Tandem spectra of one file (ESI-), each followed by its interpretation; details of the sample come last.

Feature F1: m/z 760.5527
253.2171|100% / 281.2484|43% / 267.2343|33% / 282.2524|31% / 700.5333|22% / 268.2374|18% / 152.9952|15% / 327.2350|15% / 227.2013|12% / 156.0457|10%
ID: Likely formula C40H78NO7P ([M+HCOO]-, ion C41H79NO9P-). Class: Glycerophospholipids. Confidence 0.91. It comes off at 9.2 min. CE 25.
Peak formulas, by exact mass: 156.0457 = C10H6NO- | 227.2013 = C14H27O2- | 253.2171 = C16H29O2- | 267.2343 = C17H31O2-

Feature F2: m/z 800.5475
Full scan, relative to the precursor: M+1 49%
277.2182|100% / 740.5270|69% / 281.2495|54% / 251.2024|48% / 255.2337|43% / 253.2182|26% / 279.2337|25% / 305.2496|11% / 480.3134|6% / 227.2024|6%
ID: phosphatidylcholine; PC 34:3; C42H78NO8P; [M+HCOO]-. It comes off at 9.1 min. CE 25.
Peak formulas, by exact mass: 227.2024 = C14H27O2- | 251.2024 = C16H27O2- | 253.2182 = C16H29O2- | 255.2337 = C16H31O2- | 277.2182 = C18H29O2- | 279.2337 = C18H31O2- | 281.2495 = C18H33O2- | 305.2496 = C20H33O2- | 740.5270 = C41H75NO8P- (loss of C2H4O2)

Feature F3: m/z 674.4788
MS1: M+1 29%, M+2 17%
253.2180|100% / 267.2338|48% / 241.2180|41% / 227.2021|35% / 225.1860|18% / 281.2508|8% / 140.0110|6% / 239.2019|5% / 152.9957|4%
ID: Lipid: PE 31:1 (C36H70NO8P, [M-H]-). It comes off at 9.1 min. CE 25.
Peak formulas, by exact mass: 152.9957 = C3H6O5P- | 225.1860 = C14H25O2- | 227.2021 = C14H27O2- | 239.2019 = C15H27O2- | 241.2180 = C15H29O2- | 253.2180 = C16H29O2- | 267.2338 = C17H31O2-

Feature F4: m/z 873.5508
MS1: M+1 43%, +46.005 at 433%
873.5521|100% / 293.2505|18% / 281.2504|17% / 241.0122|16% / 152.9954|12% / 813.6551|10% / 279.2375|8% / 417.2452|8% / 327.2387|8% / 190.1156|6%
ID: phosphatidylinositol; PI 18:1_19:2; C46H83O13P; [M-H]-. It comes off at 9.1 min. CE 25.
Peak formulas, by exact mass: 152.9954 = C3H6O5P- | 241.0122 = C6H10O8P- | 281.2504 = C18H33O2- | 417.2452 = C28H33O3- | 873.5521 = C46H82O13P- (precursor)

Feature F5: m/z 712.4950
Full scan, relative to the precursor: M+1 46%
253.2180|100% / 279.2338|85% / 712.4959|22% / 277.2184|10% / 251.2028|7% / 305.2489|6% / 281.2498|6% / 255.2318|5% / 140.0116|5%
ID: PE 16:1_18:2, C39H72NO8P, [M-H]-; phosphatidylethanolamine by its class-specific fragments. It comes off at 9.1 min. CE 25.
Peak formulas, by exact mass: 140.0116 = C2H7NO4P- | 251.2028 = C16H27O2- | 253.2180 = C16H29O2- | 277.2184 = C18H29O2- | 279.2338 = C18H31O2- | 281.2498 = C18H33O2- | 305.2489 = C20H33O2- | 712.4959 = C39H71NO8P- (precursor)

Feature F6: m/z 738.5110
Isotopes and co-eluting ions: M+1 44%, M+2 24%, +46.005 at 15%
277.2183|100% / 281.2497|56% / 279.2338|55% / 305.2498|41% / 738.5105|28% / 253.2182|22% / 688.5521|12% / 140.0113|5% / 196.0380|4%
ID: phosphatidylethanolamine; PE 36:4; C41H74NO8P; [M-H]-. Sum composition; the individual chains are not resolved. It comes off at 9.3 min. CE 25.
Peak formulas, by exact mass: 140.0113 = C2H7NO4P- | 196.0380 = C5H11NO5P- | 253.2182 = C16H29O2- | 277.2183 = C18H29O2- | 279.2338 = C18H31O2- | 281.2497 = C18H33O2- | 305.2498 = C20H33O2- | 738.5105 = C41H73NO8P- (precursor)

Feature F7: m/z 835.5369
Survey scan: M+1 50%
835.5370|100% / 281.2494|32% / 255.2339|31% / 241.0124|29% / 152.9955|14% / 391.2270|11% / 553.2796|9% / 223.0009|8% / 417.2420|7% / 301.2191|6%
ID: Lipid: PI 16:0_18:1 (C43H81O13P, [M-H]-). It comes off at 9.1 min. CE 25.
Peak formulas, by exact mass: 152.9955 = C3H6O5P- | 223.0009 = C6H8O7P- | 241.0124 = C6H10O8P- | 255.2339 = C16H31O2- | 281.2494 = C18H33O2- | 301.2191 = C20H29O2- | 391.2270 = C19H36O6P- | 417.2420 = C21H38O6P- | 553.2796 = C25H46O11P- | 835.5370 = C43H80O13P- (precursor)

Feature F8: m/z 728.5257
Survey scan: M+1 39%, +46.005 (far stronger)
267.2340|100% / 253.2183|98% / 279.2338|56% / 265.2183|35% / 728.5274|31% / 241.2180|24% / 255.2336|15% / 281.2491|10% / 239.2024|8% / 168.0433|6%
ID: The ion is C40H75NO8P-. Class: Glycerophospholipids. Confidence 1.00. It comes off at 9.1 min. CE 25.
Peak formulas, by exact mass: 168.0433 = C4H11NO4P- | 239.2024 = C15H27O2- | 241.2180 = C15H29O2- | 253.2183 = C16H29O2- | 255.2336 = C16H31O2- | 265.2183 = C17H29O2- | 267.2340 = C17H31O2- | 279.2338 = C18H31O2- | 281.2491 = C18H33O2- | 728.5274 = C40H75NO8P- (precursor)

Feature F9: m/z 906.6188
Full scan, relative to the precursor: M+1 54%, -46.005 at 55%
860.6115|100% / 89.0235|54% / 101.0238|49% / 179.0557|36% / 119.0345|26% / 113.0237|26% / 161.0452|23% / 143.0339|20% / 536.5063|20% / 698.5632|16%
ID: The ion is C47H88NO15-. Confidence 0.97. It comes off at 9.1 min. CE 25.
Peak formulas, by exact mass: 101.0238 = C4H5O3- | 119.0345 = C4H7O4- | 161.0452 = C6H9O5- | 179.0557 = C6H11O6- | 536.5063 = C34H66NO3- | 860.6115 = C46H86NO13- (loss of CH2O2)

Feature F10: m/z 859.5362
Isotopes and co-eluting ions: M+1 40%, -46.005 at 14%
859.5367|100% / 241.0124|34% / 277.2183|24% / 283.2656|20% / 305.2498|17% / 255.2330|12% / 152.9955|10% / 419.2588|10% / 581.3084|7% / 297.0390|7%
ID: [M-H]- of PI 36:3, C45H81O13P (rule-based lipid annotation). It comes off at 9.2 min. CE 25.
Peak formulas, by exact mass: 152.9955 = C3H6O5P- | 241.0124 = C6H10O8P- | 255.2330 = C16H31O2- | 277.2183 = C18H29O2- | 283.2656 = C18H35O2- | 297.0390 = C9H14O9P- | 305.2498 = C20H33O2- | 419.2588 = C21H40O6P- | 859.5367 = C45H80O13P- (precursor)

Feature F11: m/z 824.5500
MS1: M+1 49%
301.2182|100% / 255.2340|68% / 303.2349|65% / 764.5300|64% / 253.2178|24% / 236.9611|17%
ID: [M+HCOO]- of PC 36:5, C44H78NO8P (rule-based lipid annotation). Sum composition; the individual chains are not resolved. It comes off at 9.1 min. CE 25.
Peak formulas, by exact mass: 253.2178 = C16H29O2- | 255.2340 = C16H31O2- | 301.2182 = C20H29O2-

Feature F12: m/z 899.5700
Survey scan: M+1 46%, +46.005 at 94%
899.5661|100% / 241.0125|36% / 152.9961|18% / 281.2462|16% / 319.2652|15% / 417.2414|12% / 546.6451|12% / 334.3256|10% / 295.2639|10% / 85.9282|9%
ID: Likely formula C48H85O13P ([M-H]-, ion C48H84O13P-). Class: Glycerophospholipids. Confidence 0.94. It comes off at 9.3 min. CE 25.
Peak formulas, by exact mass: 152.9961 = C3H6O5P- | 241.0125 = C6H10O8P- | 319.2652 = C21H35O2- | 417.2414 = C21H38O6P- | 899.5661 = C48H84O13P- (precursor)

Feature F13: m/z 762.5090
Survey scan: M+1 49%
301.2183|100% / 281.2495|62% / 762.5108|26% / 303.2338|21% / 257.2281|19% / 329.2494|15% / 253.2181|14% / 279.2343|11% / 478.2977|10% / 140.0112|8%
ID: phosphatidylethanolamine; PE 18:1_20:5; C43H74NO8P; [M-H]-. It comes off at 9.2 min. CE 25.
Peak formulas, by exact mass: 140.0112 = C2H7NO4P- | 253.2181 = C16H29O2- | 257.2281 = C19H29- | 279.2343 = C18H31O2- | 281.2495 = C18H33O2- | 301.2183 = C20H29O2- | 303.2338 = C20H31O2- | 329.2494 = C22H33O2- | 762.5108 = C43H73NO8P- (precursor)

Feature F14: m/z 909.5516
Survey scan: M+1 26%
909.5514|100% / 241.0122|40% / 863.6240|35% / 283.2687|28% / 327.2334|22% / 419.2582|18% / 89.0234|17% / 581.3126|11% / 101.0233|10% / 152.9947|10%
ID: The ion is C49H82O13P-. Class: Glycerophospholipids. Confidence 0.98. It comes off at 9.2 min. CE 25.
Peak formulas, by exact mass: 241.0122 = C6H10O8P- | 327.2334 = C22H31O2- | 419.2582 = C21H40O6P- | 581.3126 = C27H50O11P- | 909.5514 = C49H82O13P- (precursor)

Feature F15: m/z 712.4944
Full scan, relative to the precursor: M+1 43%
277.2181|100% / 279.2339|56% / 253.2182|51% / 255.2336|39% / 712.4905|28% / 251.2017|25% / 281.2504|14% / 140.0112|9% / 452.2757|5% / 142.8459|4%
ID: Level 3: PE 34:3 | C39H72NO8P | [M-H]-. It comes off at 9.3 min. CE 25.
Peak formulas, by exact mass: 251.2017 = C16H27O2- | 253.2182 = C16H29O2- | 255.2336 = C16H31O2- | 277.2181 = C18H29O2- | 279.2339 = C18H31O2- | 281.2504 = C18H33O2- | 712.4905 = C39H71NO8P- (precursor)

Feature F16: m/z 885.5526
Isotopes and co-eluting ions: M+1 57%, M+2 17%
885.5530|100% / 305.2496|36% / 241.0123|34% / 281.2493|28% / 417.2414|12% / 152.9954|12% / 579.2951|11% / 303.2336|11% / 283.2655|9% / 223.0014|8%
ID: PI 18:1_20:3, C47H83O13P, [M-H]-; phosphatidylinositol by its class-specific fragments. It comes off at 9.3 min. CE 25.
Peak formulas, by exact mass: 152.9954 = C3H6O5P- | 223.0014 = C6H8O7P- | 241.0123 = C6H10O8P- | 281.2493 = C18H33O2- | 283.2655 = C18H35O2- | 303.2336 = C20H31O2- | 305.2496 = C20H33O2- | 417.2414 = C21H38O6P- | 579.2951 = C27H48O11P- | 885.5530 = C47H82O13P- (precursor)

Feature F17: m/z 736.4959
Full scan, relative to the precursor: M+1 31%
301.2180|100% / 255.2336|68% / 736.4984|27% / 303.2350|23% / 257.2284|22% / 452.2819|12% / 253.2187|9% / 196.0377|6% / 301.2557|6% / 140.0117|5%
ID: [M-H]- of PE 16:0_20:5, C41H72NO8P (rule-based lipid annotation). It comes off at 9.2 min. CE 25.
Peak formulas, by exact mass: 140.0117 = C2H7NO4P- | 196.0377 = C5H11NO5P- | 253.2187 = C16H29O2- | 255.2336 = C16H31O2- | 257.2284 = C19H29- | 301.2180 = C20H29O2- | 736.4984 = C41H71NO8P- (precursor)

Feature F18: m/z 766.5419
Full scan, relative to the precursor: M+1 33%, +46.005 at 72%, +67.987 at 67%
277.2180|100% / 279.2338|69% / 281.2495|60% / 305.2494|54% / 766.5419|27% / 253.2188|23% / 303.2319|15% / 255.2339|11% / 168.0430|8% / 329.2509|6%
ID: The ion is C43H77NO8P-. Class: Glycerophospholipids. Confidence 0.97. It comes off at 9.1 min. CE 25.
Peak formulas, by exact mass: 168.0430 = C4H11NO4P- | 253.2188 = C16H29O2- | 255.2339 = C16H31O2- | 277.2180 = C18H29O2- | 279.2338 = C18H31O2- | 281.2495 = C18H33O2- | 305.2494 = C20H33O2- | 766.5419 = C43H77NO8P- (precursor)

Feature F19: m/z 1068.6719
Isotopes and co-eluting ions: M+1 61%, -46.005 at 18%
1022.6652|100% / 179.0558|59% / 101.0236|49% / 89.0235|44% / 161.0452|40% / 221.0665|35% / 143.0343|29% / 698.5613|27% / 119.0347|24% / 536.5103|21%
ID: The ion is C53H98NO20-. Class: Sphingolipids. Confidence 0.97. It comes off at 9.1 min. CE 25.
Peak formulas, by exact mass: 119.0347 = C4H7O4- | 161.0452 = C6H9O5- | 179.0558 = C6H11O6- | 221.0665 = C8H13O7- | 698.5613 = C40H76NO8- | 1022.6652 = C52H96NO18- (loss of CH2O2)

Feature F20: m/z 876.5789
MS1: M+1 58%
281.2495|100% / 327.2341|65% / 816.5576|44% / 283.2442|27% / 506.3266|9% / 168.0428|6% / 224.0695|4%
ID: Level 3: PC 18:1_22:6 | C48H82NO8P | [M+HCOO]-. It comes off at 9.2 min. CE 25.
Peak formulas, by exact mass: 168.0428 = C4H11NO4P- | 224.0695 = C7H15NO5P- | 281.2495 = C18H33O2- | 283.2442 = C21H31- | 327.2341 = C22H31O2- | 506.3266 = C25H49NO7P- | 816.5576 = C47H79NO8P- (loss of C2H4O2)

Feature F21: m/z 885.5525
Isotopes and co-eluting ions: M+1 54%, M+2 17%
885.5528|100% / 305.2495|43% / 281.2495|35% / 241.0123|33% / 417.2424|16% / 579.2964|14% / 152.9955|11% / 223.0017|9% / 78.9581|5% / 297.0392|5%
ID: phosphatidylinositol; PI 18:1_20:3; C47H83O13P; [M-H]-. It comes off at 9.1 min. CE 25.
Peak formulas, by exact mass: 152.9955 = C3H6O5P- | 223.0017 = C6H8O7P- | 241.0123 = C6H10O8P- | 281.2495 = C18H33O2- | 297.0392 = C9H14O9P- | 305.2495 = C20H33O2- | 417.2424 = C21H38O6P- | 579.2964 = C27H48O11P- | 885.5528 = C47H82O13P- (precursor)

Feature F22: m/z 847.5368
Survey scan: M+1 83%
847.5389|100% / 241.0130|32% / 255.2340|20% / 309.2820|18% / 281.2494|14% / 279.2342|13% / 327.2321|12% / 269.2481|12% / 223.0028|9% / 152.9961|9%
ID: phosphatidylinositol; PI 17:0_18:2; C44H81O13P; [M-H]-. It comes off at 9.0 min. CE 25.
Peak formulas, by exact mass: 152.9961 = C3H6O5P- | 223.0028 = C6H8O7P- | 241.0130 = C6H10O8P- | 255.2340 = C16H31O2- | 279.2342 = C18H31O2- | 281.2494 = C18H33O2- | 327.2321 = C15H36O5P- | 847.5389 = C44H80O13P- (precursor)

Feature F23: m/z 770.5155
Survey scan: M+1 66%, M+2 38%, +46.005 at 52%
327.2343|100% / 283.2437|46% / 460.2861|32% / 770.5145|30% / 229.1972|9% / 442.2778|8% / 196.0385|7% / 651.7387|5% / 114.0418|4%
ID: Likely formula C45H74NO7P ([M-H]-, ion C45H73NO7P-). Class: Glycerophospholipids. Confidence 0.97. It comes off at 9.1 min. CE 25.
Peak formulas, by exact mass: 196.0385 = C5H11NO5P- | 229.1972 = C17H25- | 283.2437 = C21H31- | 327.2343 = C22H31O2- | 460.2861 = C30H38NO3- | 770.5145 = C45H73NO7P- (precursor)

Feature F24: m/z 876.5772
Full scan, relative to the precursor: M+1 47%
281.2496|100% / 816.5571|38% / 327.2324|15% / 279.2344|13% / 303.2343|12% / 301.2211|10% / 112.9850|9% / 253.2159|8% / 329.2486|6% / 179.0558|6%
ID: Level 3: PC 40:7 | C48H82NO8P | [M+HCOO]-. It comes off at 9.0 min. CE 25.
Peak formulas, by exact mass: 179.0558 = C6H11O6- | 279.2344 = C18H31O2- | 281.2496 = C18H33O2- | 303.2343 = C20H31O2- | 327.2324 = C15H36O5P- | 329.2486 = C22H33O2- | 816.5571 = C47H79NO8P- (loss of C2H4O2)

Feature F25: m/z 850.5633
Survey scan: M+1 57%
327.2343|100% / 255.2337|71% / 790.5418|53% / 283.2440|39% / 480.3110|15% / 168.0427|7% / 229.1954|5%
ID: Head-group and chain ions give phosphatidylcholine: PC 16:0_22:6, C46H80NO8P, [M+HCOO]-. Chain lengths come from the fragments; sn-positions and double-bond positions are open. It comes off at 9.2 min. CE 25.
Peak formulas, by exact mass: 168.0427 = C4H11NO4P- | 255.2337 = C16H31O2- | 283.2440 = C21H31- | 327.2343 = C22H31O2- | 480.3110 = C23H47NO7P- | 790.5418 = C45H77NO8P- (loss of C2H4O2)

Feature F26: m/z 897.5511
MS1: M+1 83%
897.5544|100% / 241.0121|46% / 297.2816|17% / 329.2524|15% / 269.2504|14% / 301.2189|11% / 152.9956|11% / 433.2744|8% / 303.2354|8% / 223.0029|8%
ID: phosphatidylinositol; PI 19:0_20:5; C48H83O13P; [M-H]-. Chain lengths come from the fragments; sn-positions and double-bond positions are open. It comes off at 9.2 min. CE 25.
Peak formulas, by exact mass: 152.9956 = C3H6O5P- | 223.0029 = C6H8O7P- | 241.0121 = C6H10O8P- | 297.2816 = C19H37O2- | 301.2189 = C20H29O2- | 433.2744 = C22H42O6P- | 897.5544 = C48H82O13P- (precursor)

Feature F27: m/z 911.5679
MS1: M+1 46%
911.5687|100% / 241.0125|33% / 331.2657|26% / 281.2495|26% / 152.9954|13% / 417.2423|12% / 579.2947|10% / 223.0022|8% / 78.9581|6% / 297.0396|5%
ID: [M-H]- of PI 18:1_22:4, C49H85O13P (rule-based lipid annotation). It comes off at 9.2 min. CE 25.
Peak formulas, by exact mass: 152.9954 = C3H6O5P- | 223.0022 = C6H8O7P- | 241.0125 = C6H10O8P- | 281.2495 = C18H33O2- | 297.0396 = C9H14O9P- | 331.2657 = C22H35O2- | 417.2423 = C21H38O6P- | 579.2947 = C27H48O11P- | 911.5687 = C49H84O13P- (precursor)

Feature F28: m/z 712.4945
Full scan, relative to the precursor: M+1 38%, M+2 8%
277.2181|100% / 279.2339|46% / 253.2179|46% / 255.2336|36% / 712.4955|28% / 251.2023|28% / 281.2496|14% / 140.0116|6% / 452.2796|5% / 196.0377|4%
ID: phosphatidylethanolamine; PE 34:3; C39H72NO8P; [M-H]-. Only the total of carbons and double bonds is known. It comes off at 9.2 min. CE 25.
Peak formulas, by exact mass: 140.0116 = C2H7NO4P- | 196.0377 = C5H11NO5P- | 251.2023 = C16H27O2- | 253.2179 = C16H29O2- | 255.2336 = C16H31O2- | 277.2181 = C18H29O2- | 279.2339 = C18H31O2- | 281.2496 = C18H33O2- | 452.2796 = C21H43NO7P- | 712.4955 = C39H71NO8P- (precursor)

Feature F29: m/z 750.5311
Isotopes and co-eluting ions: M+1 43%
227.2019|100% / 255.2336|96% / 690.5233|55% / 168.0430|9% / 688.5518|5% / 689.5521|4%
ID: The ion is C39H77NO10P-. Class: Glycerophospholipids. Confidence 1.00. It comes off at 9.2 min. CE 25.
Peak formulas, by exact mass: 168.0430 = C4H11NO4P- | 227.2019 = C14H27O2- | 255.2336 = C16H31O2-

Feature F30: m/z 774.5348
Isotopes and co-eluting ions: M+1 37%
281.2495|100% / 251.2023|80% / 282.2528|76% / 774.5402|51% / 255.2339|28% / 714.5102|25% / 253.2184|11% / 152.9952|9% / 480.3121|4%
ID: Lipid: PC 32:2 (C40H76NO8P, [M+HCOO]-). It comes off at 9.1 min. CE 25.
Peak formulas, by exact mass: 251.2023 = C16H27O2- | 253.2184 = C16H29O2- | 255.2339 = C16H31O2- | 281.2495 = C18H33O2- | 480.3121 = C23H47NO7P- | 714.5102 = C39H73NO8P- (loss of C2H4O2) | 774.5402 = C41H77NO10P- (precursor)

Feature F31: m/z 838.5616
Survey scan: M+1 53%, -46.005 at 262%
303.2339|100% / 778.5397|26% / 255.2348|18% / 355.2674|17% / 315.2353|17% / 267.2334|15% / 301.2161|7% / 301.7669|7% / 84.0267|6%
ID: The ion is C46H81NO10P-. Confidence 0.99. It comes off at 9.1 min. CE 25.
Peak formulas, by exact mass: 267.2334 = C17H31O2- | 303.2339 = C20H31O2- | 778.5397 = C44H77NO8P- (loss of C2H4O2)

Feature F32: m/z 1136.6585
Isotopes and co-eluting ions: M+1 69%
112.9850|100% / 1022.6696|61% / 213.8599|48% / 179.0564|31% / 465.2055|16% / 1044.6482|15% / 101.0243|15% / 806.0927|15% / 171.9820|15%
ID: The ion is C54H99NNaO22-. Another ion of the same compound would help confirm this. Confidence 0.95. It comes off at 9.0 min. CE 25.
Peak formulas, by exact mass: 101.0243 = C4H5O3- | 112.9850 = C2H2NaO4- | 179.0564 = C6H11O6-

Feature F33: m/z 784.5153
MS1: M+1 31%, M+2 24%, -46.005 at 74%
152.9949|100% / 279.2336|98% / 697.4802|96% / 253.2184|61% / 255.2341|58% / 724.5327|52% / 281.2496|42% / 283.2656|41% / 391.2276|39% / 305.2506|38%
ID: [M-H]- of PS 36:3, C42H76NO10P (rule-based lipid annotation). It comes off at 9.1 min. CE 25.
Peak formulas, by exact mass: 253.2184 = C16H29O2- | 255.2341 = C16H31O2- | 279.2336 = C18H31O2- | 281.2496 = C18H33O2- | 283.2656 = C18H35O2- | 391.2276 = C19H36O6P-

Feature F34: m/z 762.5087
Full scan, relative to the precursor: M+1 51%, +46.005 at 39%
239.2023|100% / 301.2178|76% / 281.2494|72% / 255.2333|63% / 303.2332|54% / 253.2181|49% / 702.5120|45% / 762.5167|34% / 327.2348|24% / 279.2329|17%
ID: Likely formula C43H74NO8P ([M-H]-, ion C43H73NO8P-). Class: Glycerophospholipids. Confidence 0.92. It comes off at 9.3 min. CE 25.
Peak formulas, by exact mass: 239.2023 = C15H27O2- | 253.2181 = C16H29O2- | 255.2333 = C16H31O2- | 279.2329 = C18H31O2- | 281.2494 = C18H33O2- | 301.2178 = C20H29O2- | 303.2332 = C20H31O2- | 327.2348 = C22H31O2- | 762.5167 = C43H73NO8P- (precursor)

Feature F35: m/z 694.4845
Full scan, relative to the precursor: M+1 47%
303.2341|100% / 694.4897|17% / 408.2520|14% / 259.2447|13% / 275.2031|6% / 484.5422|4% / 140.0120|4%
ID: Likely formula C39H70NO7P ([M-H]-, ion C39H69NO7P-). Class: Glycerophospholipids. Confidence 0.98. It comes off at 9.1 min. CE 25.
Peak formulas, by exact mass: 140.0120 = C2H7NO4P- | 259.2447 = C19H31- | 275.2031 = C18H27O2- | 303.2341 = C20H31O2- | 408.2520 = C19H39NO6P- | 694.4897 = C39H69NO7P- (precursor)

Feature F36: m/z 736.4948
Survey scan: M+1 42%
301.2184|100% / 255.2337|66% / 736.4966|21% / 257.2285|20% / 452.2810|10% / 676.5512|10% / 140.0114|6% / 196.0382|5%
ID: Level 3: PE 16:0_20:5 | C41H72NO8P | [M-H]-. It comes off at 9.0 min. CE 25.
Peak formulas, by exact mass: 140.0114 = C2H7NO4P- | 196.0382 = C5H11NO5P- | 255.2337 = C16H31O2- | 257.2285 = C19H29- | 301.2184 = C20H29O2- | 736.4966 = C41H71NO8P- (precursor)

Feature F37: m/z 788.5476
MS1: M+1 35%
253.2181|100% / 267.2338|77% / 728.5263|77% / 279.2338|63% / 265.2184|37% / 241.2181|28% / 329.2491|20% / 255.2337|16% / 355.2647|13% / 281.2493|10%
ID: [M+HCOO]- of PC 33:2, C41H78NO8P (rule-based lipid annotation). It comes off at 9.1 min. CE 25.
Peak formulas, by exact mass: 241.2181 = C15H29O2- | 253.2181 = C16H29O2- | 255.2337 = C16H31O2- | 265.2184 = C17H29O2- | 267.2338 = C17H31O2- | 279.2338 = C18H31O2- | 281.2493 = C18H33O2- | 329.2491 = C22H33O2- | 355.2647 = C24H35O2- | 728.5263 = C40H75NO8P- (loss of C2H4O2)

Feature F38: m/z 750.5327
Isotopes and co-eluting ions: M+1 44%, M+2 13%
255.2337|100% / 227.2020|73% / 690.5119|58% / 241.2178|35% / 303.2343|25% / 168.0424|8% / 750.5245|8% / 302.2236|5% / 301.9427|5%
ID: phosphatidylcholine; PC 30:0; C38H76NO8P; [M+HCOO]-. It comes off at 9.1 min. CE 25.
Peak formulas, by exact mass: 227.2020 = C14H27O2- | 241.2178 = C15H29O2- | 255.2337 = C16H31O2- | 303.2343 = C20H31O2- | 690.5119 = C37H73NO8P- (loss of C2H4O2) | 750.5245 = C39H77NO10P- (precursor)

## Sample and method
Organism: Homo sapiens
MS platform: ABI Sciex 6600 TripleTOF
Study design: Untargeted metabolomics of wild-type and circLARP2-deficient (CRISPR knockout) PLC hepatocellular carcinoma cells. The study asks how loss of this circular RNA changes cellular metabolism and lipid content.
Sample metadata: genotype: wild type; strain: PLC/PRF/5 (PLC) hepatocellular carcinoma cell line; material: Cultured cells; chromatography: HILIC; ACQUITY UPLC BEH Amide (100 x 2.1mm,1.7um)
Project: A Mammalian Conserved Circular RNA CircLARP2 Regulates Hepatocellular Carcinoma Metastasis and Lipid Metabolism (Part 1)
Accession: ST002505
